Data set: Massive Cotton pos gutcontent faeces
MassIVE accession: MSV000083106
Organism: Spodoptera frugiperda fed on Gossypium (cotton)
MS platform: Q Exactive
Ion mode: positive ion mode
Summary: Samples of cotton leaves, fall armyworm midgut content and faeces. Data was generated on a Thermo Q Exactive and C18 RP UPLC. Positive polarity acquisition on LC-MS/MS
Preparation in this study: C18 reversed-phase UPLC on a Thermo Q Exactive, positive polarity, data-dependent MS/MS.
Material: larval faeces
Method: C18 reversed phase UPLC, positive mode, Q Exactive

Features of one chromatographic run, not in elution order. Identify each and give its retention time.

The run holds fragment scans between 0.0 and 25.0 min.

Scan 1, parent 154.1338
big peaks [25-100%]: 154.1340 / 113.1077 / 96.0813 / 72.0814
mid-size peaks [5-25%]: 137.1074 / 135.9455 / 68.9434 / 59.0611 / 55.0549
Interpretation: Composition C8H16N3+; not identified further. Confidence 1.00. RT = 3.4 min.
Peak assignments: 55.0549 C4H7+ loss of C4H9N3; 59.0611 C2H7N2+ loss of C6H9N; 72.0814 C4H10N+ loss of C4H6N2; 96.0813 C6H10N+ loss of C2H6N2; 113.1077 C6H13N2+ loss of C2H3N; 137.1074 C8H13N2+ loss of NH3; 154.1340 precursor

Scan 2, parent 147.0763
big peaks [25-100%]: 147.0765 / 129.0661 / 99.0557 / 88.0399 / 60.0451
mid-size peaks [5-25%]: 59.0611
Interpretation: Likely formula C5H10N2O3 ([M+H]+, ion C5H11N2O3+). Confidence 0.85. RT = 2.8 min.
Peak assignments: 59.0611 C2H7N2+ loss of C3H4O3; 60.0451 C2H6NO+ loss of C3H5NO2; 88.0399 C3H6NO2+ loss of C2H5NO; 99.0557 C4H7N2O+ loss of CH4O2; 129.0661 C5H9N2O2+ loss of H2O; 147.0765 precursor

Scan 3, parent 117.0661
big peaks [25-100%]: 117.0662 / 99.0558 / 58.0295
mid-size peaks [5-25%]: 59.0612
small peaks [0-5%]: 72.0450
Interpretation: Likely formula C4H8N2O2 ([M+H]+, ion C4H9N2O2+). Confidence 0.93. RT = 2.8 min.
Possible structures for C4H8N2O2 [M+H]+ (probability): 10% N,N'-Dimethyloxamide, CNC(=O)C(=O)NC; 3% 4-hydroxy-1,3-dimethyl-1,3-diazetidin-2-one, CN1C(=O)N(C)C1O; 87% other
Peak assignments: 58.0295 C2H4NO+ loss of C2H5NO; 59.0612 C2H7N2+ loss of C2H2O2; 72.0450 C3H6NO+ loss of CH3NO; 99.0558 C4H7N2O+ loss of H2O; 117.0662 precursor

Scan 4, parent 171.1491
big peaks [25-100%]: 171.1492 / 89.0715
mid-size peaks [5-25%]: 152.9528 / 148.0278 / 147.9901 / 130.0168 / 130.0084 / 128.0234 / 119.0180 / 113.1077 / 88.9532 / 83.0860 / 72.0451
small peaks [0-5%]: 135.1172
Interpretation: Likely formula C9H18N2O ([M+H]+, ion C9H19N2O+). Confidence 0.96. RT = 3.2 min.
Peak assignments: 72.0451 C3H6NO+ loss of C6H13N; 83.0860 C6H11+ loss of C3H8N2O; 89.0715 C3H9N2O+ loss of C6H10; 113.1077 C6H13N2+ loss of C3H6O; 171.1492 precursor

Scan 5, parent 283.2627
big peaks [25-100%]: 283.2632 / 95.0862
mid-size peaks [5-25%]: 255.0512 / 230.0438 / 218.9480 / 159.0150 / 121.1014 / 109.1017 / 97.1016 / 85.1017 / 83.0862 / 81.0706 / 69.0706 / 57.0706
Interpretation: Composition C18H35O2+; not identified further. Confidence 1.00. RT = 2.8 min.
Possible structures for C18H34O2 [M+H]+ (probability): 8% prop-2-enyl pentadecanoate, C=CCOC(=O)CCCCCCCCCCCCCC; 5% omega-Cycloheptylundecanoic acid, O=C(O)CCCCCCCCCCC1CCCCCC1; 4% octadecane-2,3-dione, CCCCCCCCCCCCCCCC(=O)C(C)=O; 3% cyclopentyl tridecanoate, CCCCCCCCCCCCC(=O)OC1CCCC1; 80% other
Peak assignments: 57.0706 C4H9+; 69.0706 C5H9+; 81.0706 C6H9+; 83.0862 C6H11+; 85.1017 C6H13+; 95.0862 C7H11+; 97.1016 C7H13+; 109.1017 C8H13+; 121.1014 C9H13+; 283.2632 precursor

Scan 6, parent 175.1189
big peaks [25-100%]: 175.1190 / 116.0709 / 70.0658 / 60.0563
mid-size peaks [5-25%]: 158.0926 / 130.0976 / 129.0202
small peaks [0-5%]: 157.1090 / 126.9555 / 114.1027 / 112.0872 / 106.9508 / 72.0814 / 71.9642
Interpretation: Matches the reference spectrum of Arginine. Formula C6H14N4O2, ion [M+H]+, structure N=C(N)NCCCC(N)C(=O)O. RT = 2.8 min.
Peak assignments: 70.0658 C4H8N+; 72.0814 C4H10N+; 112.0872 C5H10N3+ loss of CH5NO2; 114.1027 C5H12N3+ loss of CH3NO2; 116.0709 C5H10NO2+ (piece *CCCC(N)C(=O)O); 130.0976 C5H12N3O+ loss of CH3NO; 157.1090 C6H13N4O+ loss of H2O; 158.0926 C6H12N3O2+ loss of NH3; 175.1190 precursor

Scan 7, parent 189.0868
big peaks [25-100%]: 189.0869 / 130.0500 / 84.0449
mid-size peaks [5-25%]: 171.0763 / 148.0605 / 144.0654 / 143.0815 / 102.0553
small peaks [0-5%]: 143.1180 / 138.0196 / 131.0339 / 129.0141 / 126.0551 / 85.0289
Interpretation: Likely formula C7H12N2O4 ([M+H]+, ion C7H13N2O4+). Confidence 0.95. RT = 3.4 min.
Possible structures for C7H12N2O4 [M+H]+ (probability): 44% 2-(1-aminoethylideneamino)pentanedioic acid, CC(N)=NC(CCC(=O)O)C(=O)O; 6% 2-(ethyldiazenyl)pentanedioic acid, CCN=NC(CCC(=O)O)C(=O)O; 5% 2-(methyliminomethylamino)pentanedioic acid, CN=CNC(CCC(=O)O)C(=O)O; 45% other
Peak assignments: 84.0449 C4H6NO+; 85.0289 C4H5O2+; 102.0553 C4H8NO2+ loss of C3H5NO2; 126.0551 C6H8NO2+ loss of CH5NO2; 130.0500 C5H8NO3+ loss of C2H5NO; 131.0339 C5H7O4+ loss of C2H6N2; 143.0815 C6H11N2O2+ loss of CH2O2; 144.0654 C6H10NO3+ loss of CH3NO; 148.0605 C5H10NO4+ loss of C2H3N; 171.0763 C7H11N2O3+ loss of H2O; 189.0869 precursor
